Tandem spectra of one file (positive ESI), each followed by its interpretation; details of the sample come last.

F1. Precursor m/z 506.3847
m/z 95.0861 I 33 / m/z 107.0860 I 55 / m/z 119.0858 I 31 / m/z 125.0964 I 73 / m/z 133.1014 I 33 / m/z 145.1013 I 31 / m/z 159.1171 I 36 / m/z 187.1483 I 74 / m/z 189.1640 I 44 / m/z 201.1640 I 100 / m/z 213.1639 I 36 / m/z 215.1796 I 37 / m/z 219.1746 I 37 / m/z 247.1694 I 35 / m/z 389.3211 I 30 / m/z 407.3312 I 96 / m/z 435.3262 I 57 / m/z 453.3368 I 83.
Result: Ion formula C30H52NO5+; adduct and structure open. Likely class: Prenol lipids. Observed at 306 s.
Peak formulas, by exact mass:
- 453.3368 = C30H45O3+ (2 H2O + NH3 lost)
- 435.3262 = C30H43O2+ (H9NO3 lost)
- 407.3312 = C29H43O+ (CH9NO4 lost)
- 389.3211 = C29H41+
- 247.1694 = C16H23O2+
- 219.1746 = C15H23O+
- 215.1796 = C16H23+
- 213.1639 = C16H21+
- 201.1640 = C15H21+
- 189.1640 = C14H21+
- 187.1483 = C14H19+
- 159.1171 = C12H15+
- 145.1013 = C11H13+
- 133.1014 = C10H13+
- 125.0964 = C8H13O+
- 119.0858 = C9H11+
- 107.0860 = C8H11+
- 95.0861 = C7H11+

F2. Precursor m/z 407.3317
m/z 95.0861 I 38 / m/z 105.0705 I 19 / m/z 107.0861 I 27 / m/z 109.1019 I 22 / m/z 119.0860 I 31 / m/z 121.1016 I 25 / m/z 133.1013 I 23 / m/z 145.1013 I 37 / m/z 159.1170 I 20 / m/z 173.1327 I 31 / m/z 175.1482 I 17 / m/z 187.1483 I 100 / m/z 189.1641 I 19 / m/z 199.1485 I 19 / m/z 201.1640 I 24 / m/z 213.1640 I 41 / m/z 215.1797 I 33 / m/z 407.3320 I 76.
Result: Ion formula C29H43O+; adduct and structure open. Likely class: Prenol lipids. Possibly an in-source product of F1. Observed at 307 s.
Peak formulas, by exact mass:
- 407.3320 = C29H43O+ (precursor)
- 215.1797 = C16H23+
- 213.1640 = C16H21+
- 201.1640 = C15H21+
- 199.1485 = C15H19+
- 189.1641 = C14H21+
- 187.1483 = C14H19+
- 175.1482 = C13H19+
- 173.1327 = C13H17+
- 159.1170 = C12H15+
- 145.1013 = C11H13+
- 133.1013 = C10H13+
- 121.1016 = C9H13+
- 119.0860 = C9H11+
- 109.1019 = C8H13+
- 107.0861 = C8H11+
- 105.0705 = C8H9+
- 95.0861 = C7H11+

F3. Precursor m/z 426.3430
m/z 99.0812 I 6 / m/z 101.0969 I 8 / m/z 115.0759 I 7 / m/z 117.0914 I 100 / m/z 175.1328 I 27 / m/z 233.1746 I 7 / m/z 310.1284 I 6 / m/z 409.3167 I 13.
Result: Ion C21H48NO7+, likely [M+NH4]+ of C21H44O7; structure open. Likely class: Organooxygen compounds. Observed at 312 s.
Peak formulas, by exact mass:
- 409.3167 = C21H45O7+ (NH3 lost)
- 175.1328 = C9H19O3+
- 117.0914 = C6H13O2+
- 115.0759 = C6H11O2+
- 101.0969 = C6H13O+
- 99.0812 = C6H11O+
Structure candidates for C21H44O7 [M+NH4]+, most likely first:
- 14% CC(O)COC(C)COC(C)COC(C)COC(C)COC(C)COC(C)C (in silico)
- 6% CC(C)OC(C)COC(C)COC(C)COC(C)COC(C)COC(C)CO
- 5% CCCOCC(C)OCC(C)OCC(C)OCC(C)OCC(C)OCC(C)O (in silico)
- 3% CCCOC(C)COC(C)COC(C)COC(C)COC(C)COC(C)CO (in silico)
- 72% not listed

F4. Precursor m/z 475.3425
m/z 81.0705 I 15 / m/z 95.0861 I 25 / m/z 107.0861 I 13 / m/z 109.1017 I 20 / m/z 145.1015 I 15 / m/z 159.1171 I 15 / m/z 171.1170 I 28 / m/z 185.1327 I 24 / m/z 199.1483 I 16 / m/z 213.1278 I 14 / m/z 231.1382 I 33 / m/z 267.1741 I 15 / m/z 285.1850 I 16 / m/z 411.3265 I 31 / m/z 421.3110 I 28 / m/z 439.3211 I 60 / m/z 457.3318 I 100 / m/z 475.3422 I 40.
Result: Ion formula C29H47O5+; adduct and structure open. Observed at 314 s.
Peak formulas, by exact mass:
- 475.3422 = C29H47O5+ (precursor)
- 457.3318 = C29H45O4+ (H2O lost)
- 439.3211 = C29H43O3+ (2 H2O lost)
- 421.3110 = C29H41O2+ (3 H2O lost)
- 411.3265 = C28H43O2+ (CH2O2 + H2O lost)
- 285.1850 = C19H25O2+
- 231.1382 = C15H19O2+
- 213.1278 = C15H17O+
- 199.1483 = C15H19+
- 185.1327 = C14H17+
- 171.1170 = C13H15+
- 159.1171 = C12H15+
- 145.1015 = C11H13+
- 109.1017 = C8H13+
- 107.0861 = C8H11+
- 95.0861 = C7H11+
- 81.0705 = C6H9+

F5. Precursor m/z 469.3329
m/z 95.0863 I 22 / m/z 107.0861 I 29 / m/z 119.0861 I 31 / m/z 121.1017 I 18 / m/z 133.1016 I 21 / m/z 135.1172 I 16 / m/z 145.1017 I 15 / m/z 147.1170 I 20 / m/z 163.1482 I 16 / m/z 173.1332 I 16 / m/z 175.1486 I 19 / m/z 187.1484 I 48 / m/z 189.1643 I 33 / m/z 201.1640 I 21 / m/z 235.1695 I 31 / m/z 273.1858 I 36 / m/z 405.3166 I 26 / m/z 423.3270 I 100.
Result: Level 3: related to the [M+H-H2O]+ ion of 3-Hydroxy-11-ursen-28,13-olide, CC1CCC23CCC4(C)C5(C)CCC6C(C)(C)C(O)CCC6(C)C5C=CC4(OC2=O)C3C1C, with +O2 (+31.9898 Da). Ion formula C30H45O4+. Treat the relationship as a lead only. Observed at 319 s.
Peak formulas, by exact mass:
- 423.3270 = C29H43O2+ (CH2O2 lost)
- 273.1858 = C18H25O2+
- 235.1695 = C15H23O2+
- 201.1640 = C15H21+
- 189.1643 = C14H21+
- 187.1484 = C14H19+
- 175.1486 = C13H19+
- 173.1332 = C13H17+
- 163.1482 = C12H19+
- 147.1170 = C11H15+
- 145.1017 = C11H13+
- 135.1172 = C10H15+
- 133.1016 = C10H13+
- 121.1017 = C9H13+
- 119.0861 = C9H11+
- 107.0861 = C8H11+
- 95.0863 = C7H11+

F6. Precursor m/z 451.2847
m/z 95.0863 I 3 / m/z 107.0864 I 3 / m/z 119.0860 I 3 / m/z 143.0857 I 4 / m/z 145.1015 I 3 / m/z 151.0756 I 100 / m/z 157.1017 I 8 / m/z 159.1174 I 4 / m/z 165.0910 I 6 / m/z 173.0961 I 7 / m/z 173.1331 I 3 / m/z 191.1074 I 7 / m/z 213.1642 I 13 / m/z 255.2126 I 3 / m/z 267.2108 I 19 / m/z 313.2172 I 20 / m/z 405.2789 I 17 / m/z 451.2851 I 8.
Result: Ion formula C29H39O4+; adduct and structure open. Observed at 327 s.
Peak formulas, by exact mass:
- 451.2851 = C29H39O4+ (precursor)
- 405.2789 = C28H37O2+ (CH2O2 lost)
- 313.2172 = C21H29O2+
- 267.2108 = C20H27+
- 213.1642 = C16H21+
- 191.1074 = C12H15O2+
- 173.0961 = C12H13O+
- 165.0910 = C10H13O2+
- 157.1017 = C12H13+
- 151.0756 = C9H11O2+

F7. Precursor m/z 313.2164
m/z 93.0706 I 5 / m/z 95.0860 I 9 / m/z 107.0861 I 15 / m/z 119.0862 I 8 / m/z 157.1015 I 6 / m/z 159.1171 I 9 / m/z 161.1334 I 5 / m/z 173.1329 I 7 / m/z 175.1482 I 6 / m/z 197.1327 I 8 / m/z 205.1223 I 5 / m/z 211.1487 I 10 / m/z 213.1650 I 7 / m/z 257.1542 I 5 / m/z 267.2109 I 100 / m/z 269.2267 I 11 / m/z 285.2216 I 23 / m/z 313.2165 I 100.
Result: Ion formula C21H29O2+; adduct and structure open. May be an in-source fragment of F6. Observed at 328 s.
Peak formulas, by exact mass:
- 313.2165 = C21H29O2+ (precursor)
- 285.2216 = C20H29O+ (CO lost)
- 269.2267 = C20H29+ (CO2 lost)
- 267.2109 = C20H27+ (CH2O2 lost)
- 257.1542 = C17H21O2+ (C4H8 lost)
- 213.1650 = C16H21+
- 211.1487 = C16H19+
- 205.1223 = C13H17O2+
- 197.1327 = C15H17+
- 175.1482 = C13H19+
- 173.1329 = C13H17+
- 161.1334 = C12H17+
- 159.1171 = C12H15+
- 157.1015 = C12H13+
- 119.0862 = C9H11+
- 107.0861 = C8H11+
- 95.0860 = C7H11+
- 93.0706 = C7H9+

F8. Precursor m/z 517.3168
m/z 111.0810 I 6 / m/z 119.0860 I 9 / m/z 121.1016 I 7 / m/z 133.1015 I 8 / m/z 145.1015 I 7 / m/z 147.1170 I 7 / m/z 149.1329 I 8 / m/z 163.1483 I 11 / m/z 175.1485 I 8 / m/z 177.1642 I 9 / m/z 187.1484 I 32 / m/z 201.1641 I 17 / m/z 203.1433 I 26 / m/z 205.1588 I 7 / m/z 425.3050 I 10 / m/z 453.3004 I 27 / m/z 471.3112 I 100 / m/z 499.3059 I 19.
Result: Ion formula C30H45O7+; adduct and structure open. Observed at 329 s.
Peak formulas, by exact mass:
- 499.3059 = C30H43O6+ (H2O lost)
- 471.3112 = C29H43O5+ (CH2O2 lost)
- 453.3004 = C29H41O4+ (CH2O2 + H2O lost)
- 425.3050 = C28H41O3+ (C2H4O4 lost)
- 205.1588 = C14H21O+
- 203.1433 = C14H19O+
- 201.1641 = C15H21+
- 187.1484 = C14H19+
- 177.1642 = C13H21+
- 175.1485 = C13H19+
- 163.1483 = C12H19+
- 149.1329 = C11H17+
- 147.1170 = C11H15+
- 145.1015 = C11H13+
- 133.1015 = C10H13+
- 121.1016 = C9H13+
- 119.0860 = C9H11+
- 111.0810 = C7H11O+

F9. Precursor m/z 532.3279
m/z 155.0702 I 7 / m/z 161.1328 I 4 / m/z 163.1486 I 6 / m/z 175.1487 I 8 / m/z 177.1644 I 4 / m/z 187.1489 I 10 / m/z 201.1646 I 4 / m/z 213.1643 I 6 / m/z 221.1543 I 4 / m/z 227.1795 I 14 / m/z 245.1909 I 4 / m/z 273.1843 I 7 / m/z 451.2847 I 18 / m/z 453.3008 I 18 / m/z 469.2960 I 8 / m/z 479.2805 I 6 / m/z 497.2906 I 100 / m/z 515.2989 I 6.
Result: Best ion formula, uncertain: C30H46NO7+. Observed at 334 s.
Peak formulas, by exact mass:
- 497.2906 = C30H41O6+ (H2O + NH3 lost)
- 479.2805 = C30H39O5+ (2 H2O + NH3 lost)
- 469.2960 = C29H41O5+ (CH5NO2 lost)
- 453.3008 = C29H41O4+ (CH5NO3 lost)
- 451.2847 = C29H39O4+ (CH7NO3 lost)
- 245.1909 = C17H25O+
- 227.1795 = C17H23+
- 221.1543 = C14H21O2+
- 213.1643 = C16H21+
- 187.1489 = C14H19+
- 175.1487 = C13H19+
- 163.1486 = C12H19+
- 155.0702 = C8H11O3+

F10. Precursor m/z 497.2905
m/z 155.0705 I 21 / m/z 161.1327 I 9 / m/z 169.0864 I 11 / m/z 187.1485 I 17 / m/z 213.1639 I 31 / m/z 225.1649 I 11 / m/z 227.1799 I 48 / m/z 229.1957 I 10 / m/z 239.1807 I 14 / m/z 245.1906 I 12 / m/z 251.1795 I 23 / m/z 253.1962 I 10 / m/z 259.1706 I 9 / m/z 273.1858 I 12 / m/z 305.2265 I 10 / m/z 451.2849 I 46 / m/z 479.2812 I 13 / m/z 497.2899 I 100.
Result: Ion formula C30H41O6+; adduct and structure open. Observed at 334 s.
Peak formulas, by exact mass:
- 497.2899 = C30H41O6+ (precursor)
- 479.2812 = C30H39O5+ (H2O lost)
- 451.2849 = C29H39O4+ (CH2O2 lost)
- 305.2265 = C23H29+
- 273.1858 = C18H25O2+
- 259.1706 = C17H23O2+
- 253.1962 = C19H25+
- 251.1795 = C19H23+
- 245.1906 = C17H25O+
- 239.1807 = C18H23+
- 229.1957 = C17H25+
- 227.1799 = C17H23+
- 225.1649 = C17H21+
- 213.1639 = C16H21+
- 187.1485 = C14H19+
- 169.0864 = C9H13O3+
- 161.1327 = C12H17+
- 155.0705 = C8H11O3+

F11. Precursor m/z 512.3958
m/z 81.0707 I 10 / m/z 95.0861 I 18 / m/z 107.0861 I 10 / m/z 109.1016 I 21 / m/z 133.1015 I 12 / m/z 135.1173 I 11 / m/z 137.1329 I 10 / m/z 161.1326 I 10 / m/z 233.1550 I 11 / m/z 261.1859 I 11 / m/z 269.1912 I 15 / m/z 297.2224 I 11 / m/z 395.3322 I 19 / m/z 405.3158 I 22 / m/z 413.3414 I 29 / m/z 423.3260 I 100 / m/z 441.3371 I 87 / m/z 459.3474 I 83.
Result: Ion formula C29H54NO6+; adduct and structure open. Observed at 336 s.
Peak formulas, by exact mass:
- 459.3474 = C29H47O4+ (2 H2O + NH3 lost)
- 441.3371 = C29H45O3+ (H9NO3 lost)
- 423.3260 = C29H43O2+ (H11NO4 lost)
- 413.3414 = C28H45O2+ (CH9NO4 lost)
- 395.3322 = C28H43O+
- 269.1912 = C19H25O+
- 261.1859 = C17H25O2+
- 233.1550 = C15H21O2+
- 161.1326 = C12H17+
- 137.1329 = C10H17+
- 135.1173 = C10H15+
- 133.1015 = C10H13+
- 109.1016 = C8H13+
- 107.0861 = C8H11+
- 95.0861 = C7H11+
- 81.0707 = C6H9+

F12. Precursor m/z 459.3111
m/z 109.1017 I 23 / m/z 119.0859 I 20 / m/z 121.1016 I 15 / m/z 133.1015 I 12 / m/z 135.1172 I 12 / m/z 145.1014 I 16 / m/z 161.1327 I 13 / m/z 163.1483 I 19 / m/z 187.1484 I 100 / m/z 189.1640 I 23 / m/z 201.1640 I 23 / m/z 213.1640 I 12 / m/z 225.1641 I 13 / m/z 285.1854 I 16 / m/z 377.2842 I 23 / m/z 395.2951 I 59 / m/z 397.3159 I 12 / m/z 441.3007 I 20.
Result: Ion formula C28H43O5+; adduct and structure open. Observed at 343 s.
Peak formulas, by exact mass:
- 441.3007 = C28H41O4+ (H2O lost)
- 395.2951 = C27H39O2+ (CH2O2 + H2O lost)
- 377.2842 = C27H37O+ (CH6O4 lost)
- 285.1854 = C19H25O2+
- 225.1641 = C17H21+
- 213.1640 = C16H21+
- 201.1640 = C15H21+
- 189.1640 = C14H21+
- 187.1484 = C14H19+
- 163.1483 = C12H19+
- 161.1327 = C12H17+
- 145.1014 = C11H13+
- 135.1172 = C10H15+
- 133.1015 = C10H13+
- 121.1016 = C9H13+
- 119.0859 = C9H11+
- 109.1017 = C8H13+

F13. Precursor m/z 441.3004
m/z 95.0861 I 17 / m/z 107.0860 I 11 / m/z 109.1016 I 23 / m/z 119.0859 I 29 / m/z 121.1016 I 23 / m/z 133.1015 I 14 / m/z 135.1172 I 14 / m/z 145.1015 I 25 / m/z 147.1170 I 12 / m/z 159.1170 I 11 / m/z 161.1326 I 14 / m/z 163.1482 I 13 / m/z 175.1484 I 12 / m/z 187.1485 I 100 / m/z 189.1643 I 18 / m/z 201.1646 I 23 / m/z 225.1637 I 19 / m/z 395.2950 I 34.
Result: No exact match. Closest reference: arjunic acid, CC1(C)CCC2(C(=O)O)CCC3(C)C(=CCC4C5(C)CC(O)C(O)C(C)(C)C5CCC43C)C2C1O ([M+H-H2O]+ 471.3469), shifted by -30.0470 (-C2H6). Ion formula C28H41O4+. The formula is firmer than the structure. Co-elutes with F12, which gives this ion as a fragment: possibly formed in the source. Observed at 344 s.
Peak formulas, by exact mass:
- 395.2950 = C27H39O2+ (CH2O2 lost)
- 201.1646 = C15H21+
- 189.1643 = C14H21+
- 187.1485 = C14H19+
- 175.1484 = C13H19+
- 163.1482 = C12H19+
- 161.1326 = C12H17+
- 159.1170 = C12H15+
- 147.1170 = C11H15+
- 145.1015 = C11H13+
- 135.1172 = C10H15+
- 133.1015 = C10H13+
- 121.1016 = C9H13+
- 119.0859 = C9H11+
- 109.1016 = C8H13+
- 107.0860 = C8H11+
- 95.0861 = C7H11+

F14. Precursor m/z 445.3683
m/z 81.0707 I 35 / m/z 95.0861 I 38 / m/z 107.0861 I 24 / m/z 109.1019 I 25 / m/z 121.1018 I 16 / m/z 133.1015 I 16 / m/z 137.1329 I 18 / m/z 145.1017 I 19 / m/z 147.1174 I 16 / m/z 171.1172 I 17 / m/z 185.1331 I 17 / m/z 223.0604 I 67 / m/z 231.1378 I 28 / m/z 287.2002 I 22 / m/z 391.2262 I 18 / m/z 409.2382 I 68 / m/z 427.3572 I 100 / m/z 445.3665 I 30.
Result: Ion formula C29H49O3+; adduct and structure open. Likely class: Steroids and steroid derivatives. Observed at 350 s.
Peak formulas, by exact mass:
- 445.3665 = C29H49O3+ (precursor)
- 427.3572 = C29H47O2+ (H2O lost)
- 185.1331 = C14H17+
- 171.1172 = C13H15+
- 147.1174 = C11H15+
- 145.1017 = C11H13+
- 137.1329 = C10H17+
- 133.1015 = C10H13+
- 121.1018 = C9H13+
- 109.1019 = C8H13+
- 107.0861 = C8H11+
- 95.0861 = C7H11+
- 81.0707 = C6H9+
Structure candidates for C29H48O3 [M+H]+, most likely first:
- 6% b-hydroxy-4b-methyl-5a-cholest-7-ene-4a-carboxylate, CC(C)CCCC(C)C1CCC2C3=CCC4C(C)(CCC(O)C4(C)C(=O)O)C3CCC21C
- 5% CCC(CCC(C)C1CCC2(O)C3=CC(=O)C4CC(O)CCC4(C)C3CCC12C)C(C)C
- 89% not listed

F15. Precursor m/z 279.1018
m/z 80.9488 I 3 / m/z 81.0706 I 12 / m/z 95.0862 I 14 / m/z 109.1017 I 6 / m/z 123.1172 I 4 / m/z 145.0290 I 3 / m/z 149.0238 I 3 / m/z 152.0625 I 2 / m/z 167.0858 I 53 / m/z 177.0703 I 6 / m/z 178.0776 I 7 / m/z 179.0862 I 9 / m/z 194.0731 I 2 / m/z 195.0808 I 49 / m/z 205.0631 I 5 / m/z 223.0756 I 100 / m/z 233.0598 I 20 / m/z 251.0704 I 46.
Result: Ion formula C18H15O3+; adduct and structure open. Observed at 366 s.
Peak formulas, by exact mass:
- 251.0704 = C16H11O3+ (C2H4 lost)
- 233.0598 = C16H9O2+ (C2H6O lost)
- 223.0756 = C15H11O2+ (C3H4O lost)
- 195.0808 = C14H11O+ (C4H4O2 lost)
- 179.0862 = C14H11+
- 177.0703 = C14H9+
- 167.0858 = C13H11+
- 81.0706 = C6H9+

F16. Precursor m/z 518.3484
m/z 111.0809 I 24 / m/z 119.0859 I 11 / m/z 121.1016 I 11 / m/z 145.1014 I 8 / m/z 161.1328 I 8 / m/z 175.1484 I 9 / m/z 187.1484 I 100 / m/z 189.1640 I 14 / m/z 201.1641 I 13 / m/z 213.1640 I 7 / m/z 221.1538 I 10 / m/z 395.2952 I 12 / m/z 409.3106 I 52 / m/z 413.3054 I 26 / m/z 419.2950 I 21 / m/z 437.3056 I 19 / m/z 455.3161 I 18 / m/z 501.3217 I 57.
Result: Ion C30H48NO6+, likely [M+NH4]+ of C30H44O6; structure open. Observed at 366 s.
Peak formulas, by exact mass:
- 501.3217 = C30H45O6+ (NH3 lost)
- 455.3161 = C29H43O4+ (CH5NO2 lost)
- 437.3056 = C29H41O3+ (CH7NO3 lost)
- 419.2950 = C29H39O2+ (CH9NO4 lost)
- 413.3054 = C27H41O3+
- 409.3106 = C28H41O2+
- 395.2952 = C27H39O2+
- 221.1538 = C14H21O2+
- 213.1640 = C16H21+
- 201.1641 = C15H21+
- 189.1640 = C14H21+
- 187.1484 = C14H19+
- 175.1484 = C13H19+
- 161.1328 = C12H17+
- 145.1014 = C11H13+
- 121.1016 = C9H13+
- 119.0859 = C9H11+
- 111.0809 = C7H11O+

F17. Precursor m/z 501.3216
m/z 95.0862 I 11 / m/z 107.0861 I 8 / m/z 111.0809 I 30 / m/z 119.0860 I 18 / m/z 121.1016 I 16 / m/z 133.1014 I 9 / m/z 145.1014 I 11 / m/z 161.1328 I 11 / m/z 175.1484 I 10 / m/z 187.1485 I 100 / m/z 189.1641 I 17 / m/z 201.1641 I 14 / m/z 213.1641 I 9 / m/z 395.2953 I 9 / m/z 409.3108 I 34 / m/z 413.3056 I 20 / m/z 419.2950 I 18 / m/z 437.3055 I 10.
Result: Ion formula C30H45O6+; adduct and structure open. Likely class: Prenol lipids. Possibly an in-source product of F16. Observed at 366 s.
Peak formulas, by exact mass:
- 437.3055 = C29H41O3+ (CH2O2 + H2O lost)
- 419.2950 = C29H39O2+ (CH6O4 lost)
- 413.3056 = C27H41O3+ (C3H4O3 lost)
- 409.3108 = C28H41O2+ (C2H4O4 lost)
- 395.2953 = C27H39O2+
- 213.1641 = C16H21+
- 201.1641 = C15H21+
- 189.1641 = C14H21+
- 187.1485 = C14H19+
- 175.1484 = C13H19+
- 161.1328 = C12H17+
- 145.1014 = C11H13+
- 133.1014 = C10H13+
- 121.1016 = C9H13+
- 119.0860 = C9H11+
- 111.0809 = C7H11O+
- 107.0861 = C8H11+
- 95.0862 = C7H11+

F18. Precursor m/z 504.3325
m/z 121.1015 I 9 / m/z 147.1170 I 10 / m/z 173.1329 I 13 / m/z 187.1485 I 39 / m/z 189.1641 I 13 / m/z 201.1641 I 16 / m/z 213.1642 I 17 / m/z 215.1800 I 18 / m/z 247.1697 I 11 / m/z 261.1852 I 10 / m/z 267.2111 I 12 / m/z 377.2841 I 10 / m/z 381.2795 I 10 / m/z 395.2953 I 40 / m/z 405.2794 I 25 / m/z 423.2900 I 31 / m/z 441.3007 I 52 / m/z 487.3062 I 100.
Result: Ion C29H46NO6+, likely [M+NH4]+ of C29H42O6; structure open. Observed at 369 s.
Peak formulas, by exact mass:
- 487.3062 = C29H43O6+ (NH3 lost)
- 441.3007 = C28H41O4+ (CH5NO2 lost)
- 423.2900 = C28H39O3+ (CH7NO3 lost)
- 405.2794 = C28H37O2+ (CH9NO4 lost)
- 395.2953 = C27H39O2+
- 381.2795 = C26H37O2+
- 377.2841 = C27H37O+
- 267.2111 = C20H27+
- 261.1852 = C17H25O2+
- 247.1697 = C16H23O2+
- 215.1800 = C16H23+
- 213.1642 = C16H21+
- 201.1641 = C15H21+
- 189.1641 = C14H21+
- 187.1485 = C14H19+
- 173.1329 = C13H17+
- 147.1170 = C11H15+
- 121.1015 = C9H13+

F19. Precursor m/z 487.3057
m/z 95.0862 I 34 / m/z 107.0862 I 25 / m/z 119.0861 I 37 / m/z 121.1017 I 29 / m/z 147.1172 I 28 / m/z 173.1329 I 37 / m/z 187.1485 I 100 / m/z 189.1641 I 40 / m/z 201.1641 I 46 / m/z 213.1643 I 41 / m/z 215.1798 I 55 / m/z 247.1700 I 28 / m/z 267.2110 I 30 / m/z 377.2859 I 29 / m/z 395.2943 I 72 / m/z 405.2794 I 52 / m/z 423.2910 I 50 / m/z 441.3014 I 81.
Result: Ion formula C29H43O6+; adduct and structure open. Possibly an in-source product of F18. Observed at 370 s.
Peak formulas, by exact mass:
- 441.3014 = C28H41O4+ (CH2O2 lost)
- 423.2910 = C28H39O3+ (CH2O2 + H2O lost)
- 405.2794 = C28H37O2+ (CH6O4 lost)
- 377.2859 = C27H37O+
- 267.2110 = C20H27+
- 247.1700 = C16H23O2+
- 215.1798 = C16H23+
- 213.1643 = C16H21+
- 201.1641 = C15H21+
- 189.1641 = C14H21+
- 187.1485 = C14H19+
- 173.1329 = C13H17+
- 147.1172 = C11H15+
- 121.1017 = C9H13+
- 119.0861 = C9H11+
- 107.0862 = C8H11+
- 95.0862 = C7H11+

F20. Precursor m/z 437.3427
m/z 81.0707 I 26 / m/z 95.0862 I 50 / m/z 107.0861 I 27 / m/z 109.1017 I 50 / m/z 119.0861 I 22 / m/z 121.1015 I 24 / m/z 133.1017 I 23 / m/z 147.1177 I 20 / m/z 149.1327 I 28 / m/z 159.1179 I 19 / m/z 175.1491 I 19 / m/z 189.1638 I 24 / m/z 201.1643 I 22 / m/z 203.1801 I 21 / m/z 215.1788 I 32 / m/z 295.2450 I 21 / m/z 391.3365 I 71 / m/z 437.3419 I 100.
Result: Ion formula C30H45O2+; adduct and structure open. Likely class: Prenol lipids. Observed at 373 s.
Peak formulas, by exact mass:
- 437.3419 = C30H45O2+ (precursor)
- 391.3365 = C29H43+ (CH2O2 lost)
- 203.1801 = C15H23+
- 201.1643 = C15H21+
- 189.1638 = C14H21+
- 175.1491 = C13H19+
- 159.1179 = C12H15+
- 149.1327 = C11H17+
- 147.1177 = C11H15+
- 133.1017 = C10H13+
- 121.1015 = C9H13+
- 119.0861 = C9H11+
- 109.1017 = C8H13+
- 107.0861 = C8H11+
- 95.0862 = C7H11+
- 81.0707 = C6H9+

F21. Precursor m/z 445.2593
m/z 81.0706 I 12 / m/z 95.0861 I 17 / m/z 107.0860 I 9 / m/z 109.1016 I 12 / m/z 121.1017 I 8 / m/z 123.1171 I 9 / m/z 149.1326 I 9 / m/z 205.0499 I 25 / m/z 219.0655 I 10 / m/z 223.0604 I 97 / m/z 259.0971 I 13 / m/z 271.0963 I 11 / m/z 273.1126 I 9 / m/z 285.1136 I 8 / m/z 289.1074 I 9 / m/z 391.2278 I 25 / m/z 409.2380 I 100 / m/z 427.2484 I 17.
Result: Ion formula C26H37O6+; adduct and structure open. Observed at 400 s.
Peak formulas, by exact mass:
- 427.2484 = C26H35O5+ (H2O lost)
- 409.2380 = C26H33O4+ (2 H2O lost)
- 391.2278 = C26H31O3+ (3 H2O lost)
- 289.1074 = C16H17O5+
- 285.1136 = C17H17O4+
- 273.1126 = C16H17O4+
- 259.0971 = C15H15O4+
- 223.0604 = C11H11O5+
- 219.0655 = C12H11O4+
- 205.0499 = C11H9O4+
- 149.1326 = C11H17+
- 123.1171 = C9H15+
- 121.1017 = C9H13+
- 109.1016 = C8H13+
- 107.0860 = C8H11+
- 95.0861 = C7H11+
- 81.0706 = C6H9+

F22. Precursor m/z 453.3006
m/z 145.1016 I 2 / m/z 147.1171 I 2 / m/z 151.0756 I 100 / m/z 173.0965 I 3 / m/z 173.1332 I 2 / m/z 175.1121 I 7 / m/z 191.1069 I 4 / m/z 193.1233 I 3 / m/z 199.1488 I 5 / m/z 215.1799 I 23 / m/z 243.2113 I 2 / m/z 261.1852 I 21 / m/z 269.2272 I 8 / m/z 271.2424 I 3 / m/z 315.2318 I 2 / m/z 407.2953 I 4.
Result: Best ion formula, uncertain: C29H41O4+. Observed at 434 s.
Peak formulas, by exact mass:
- 407.2953 = C28H39O2+ (CH2O2 lost)
- 269.2272 = C20H29+
- 261.1852 = C17H25O2+
- 215.1799 = C16H23+
- 199.1488 = C15H19+
- 175.1121 = C12H15O+
- 151.0756 = C9H11O2+

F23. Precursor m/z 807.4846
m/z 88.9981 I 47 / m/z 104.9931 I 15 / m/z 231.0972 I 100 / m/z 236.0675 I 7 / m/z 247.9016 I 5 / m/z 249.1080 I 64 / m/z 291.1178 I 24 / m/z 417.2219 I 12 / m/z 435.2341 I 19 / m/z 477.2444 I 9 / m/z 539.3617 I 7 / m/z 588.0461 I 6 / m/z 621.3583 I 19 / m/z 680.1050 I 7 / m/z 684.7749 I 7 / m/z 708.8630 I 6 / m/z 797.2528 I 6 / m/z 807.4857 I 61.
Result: No annotation. Observed at 452 s.

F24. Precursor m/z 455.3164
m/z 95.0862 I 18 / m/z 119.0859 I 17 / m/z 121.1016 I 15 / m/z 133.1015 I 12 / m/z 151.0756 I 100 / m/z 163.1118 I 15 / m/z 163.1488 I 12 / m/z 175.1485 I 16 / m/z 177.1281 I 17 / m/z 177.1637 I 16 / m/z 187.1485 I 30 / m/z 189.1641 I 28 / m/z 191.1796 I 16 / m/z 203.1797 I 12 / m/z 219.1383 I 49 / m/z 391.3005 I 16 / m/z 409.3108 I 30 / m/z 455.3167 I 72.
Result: Ion formula C29H43O4+; adduct and structure open. Likely class: Prenol lipids. Observed at 465 s.
Peak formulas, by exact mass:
- 455.3167 = C29H43O4+ (precursor)
- 409.3108 = C28H41O2+ (CH2O2 lost)
- 391.3005 = C28H39O+ (CH2O2 + H2O lost)
- 219.1383 = C14H19O2+
- 203.1797 = C15H23+
- 191.1796 = C14H23+
- 189.1641 = C14H21+
- 187.1485 = C14H19+
- 177.1637 = C13H21+
- 177.1281 = C12H17O+
- 175.1485 = C13H19+
- 163.1488 = C12H19+
- 163.1118 = C11H15O+
- 151.0756 = C9H11O2+
- 133.1015 = C10H13+
- 121.1016 = C9H13+
- 119.0859 = C9H11+
- 95.0862 = C7H11+

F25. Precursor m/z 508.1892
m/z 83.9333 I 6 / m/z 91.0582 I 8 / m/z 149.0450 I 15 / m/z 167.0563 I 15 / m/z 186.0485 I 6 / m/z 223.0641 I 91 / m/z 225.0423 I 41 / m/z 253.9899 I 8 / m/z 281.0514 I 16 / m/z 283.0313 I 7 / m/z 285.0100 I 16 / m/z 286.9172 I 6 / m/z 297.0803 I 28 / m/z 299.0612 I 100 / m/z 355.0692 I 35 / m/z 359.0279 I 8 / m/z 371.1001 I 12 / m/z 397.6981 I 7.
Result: Unknown. Observed at 470 s.

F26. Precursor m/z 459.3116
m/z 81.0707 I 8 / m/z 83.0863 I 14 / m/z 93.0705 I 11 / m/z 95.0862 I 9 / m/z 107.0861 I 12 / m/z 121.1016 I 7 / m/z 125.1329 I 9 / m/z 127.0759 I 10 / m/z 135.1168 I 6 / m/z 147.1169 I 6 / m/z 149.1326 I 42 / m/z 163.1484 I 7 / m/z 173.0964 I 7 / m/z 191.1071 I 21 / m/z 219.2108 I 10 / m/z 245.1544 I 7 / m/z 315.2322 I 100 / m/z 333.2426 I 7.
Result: Ion formula C28H43O5+; adduct and structure open. Likely class: Prenol lipids. Observed at 499 s.
Peak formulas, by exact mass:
- 333.2426 = C21H33O3+
- 315.2322 = C21H31O2+
- 245.1544 = C16H21O2+
- 219.2108 = C16H27+
- 191.1071 = C12H15O2+
- 173.0964 = C12H13O+
- 163.1484 = C12H19+
- 149.1326 = C11H17+
- 147.1169 = C11H15+
- 135.1168 = C10H15+
- 127.0759 = C7H11O2+
- 125.1329 = C9H17+
- 121.1016 = C9H13+
- 107.0861 = C8H11+
- 95.0862 = C7H11+
- 93.0705 = C7H9+
- 83.0863 = C6H11+
- 81.0707 = C6H9+

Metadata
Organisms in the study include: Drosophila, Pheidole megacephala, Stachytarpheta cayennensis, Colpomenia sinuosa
MS platform: Q Exactive
Preparation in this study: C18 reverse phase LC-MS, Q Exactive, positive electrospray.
Latitude and longitude as deposited: 21.63 N, 158.04 W
Method: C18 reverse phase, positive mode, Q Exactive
Extract: methanol-water (7:3)
Project: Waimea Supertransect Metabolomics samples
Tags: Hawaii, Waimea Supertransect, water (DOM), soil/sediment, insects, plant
